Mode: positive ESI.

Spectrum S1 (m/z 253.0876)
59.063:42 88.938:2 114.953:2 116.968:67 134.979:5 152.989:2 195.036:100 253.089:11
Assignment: Unassigned. Elutes at 11.6 min.

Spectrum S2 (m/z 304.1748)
69.035:8 69.071:2 98.975:3 111.117:4 113.060:100[C6H9O2+ (loss of C8H17NO4)] 147.116:1 183.953:2 193.121:1 199.170:3 251.201:3 262.978:2 268.154:2 269.208:2 286.165:3 286.220:2 287.148:17[C14H23O6+ (loss of NH3)] 287.226:3 304.173:24[precursor]
Assignment: Composition C14H26NO6+; not identified further. Confidence 1.00. Elutes at 16.2 min.

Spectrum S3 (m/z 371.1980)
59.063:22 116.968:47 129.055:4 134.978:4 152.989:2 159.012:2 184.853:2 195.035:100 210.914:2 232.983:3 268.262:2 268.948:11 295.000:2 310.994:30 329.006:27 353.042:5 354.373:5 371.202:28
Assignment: Unknown. Elutes at 15.5 min.

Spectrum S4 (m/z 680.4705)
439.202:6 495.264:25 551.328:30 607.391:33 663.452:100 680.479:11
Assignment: Unassigned. Elutes at 16.0 min.

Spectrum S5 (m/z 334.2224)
76.041:8 81.070:5[C6H9+] 95.086:7[C7H11+] 121.102:10[C9H13+] 131.086:6[C10H11+] 145.101:7[C11H13+ (loss of C5H19NO6)] 187.148:21[C14H19+ (loss of C2H13NO6)] 205.159:16[C14H21O+ (loss of C2H11NO5)] 214.041:5 223.171:28[C14H23O2+ (loss of C2H9NO4)] 280.186:19 298.199:84[C16H28NO4+ (loss of 2 H2O)] 299.185:5[C16H27O5+ (loss of H2O + NH3)] 299.203:13 316.212:51[C16H30NO5+ (loss of H2O)] 316.970:13 317.205:5 334.222:100[precursor]
Assignment: Best formula C16H31NO6 as [M+H]+; not identified further. Elutes at 14.8 min.

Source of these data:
Sample origin: Homo sapiens
Time: baseline
Clinical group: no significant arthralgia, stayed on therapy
Material: serum
Treatment: before aromatase inhibitor therapy
Method: positive mode
Project: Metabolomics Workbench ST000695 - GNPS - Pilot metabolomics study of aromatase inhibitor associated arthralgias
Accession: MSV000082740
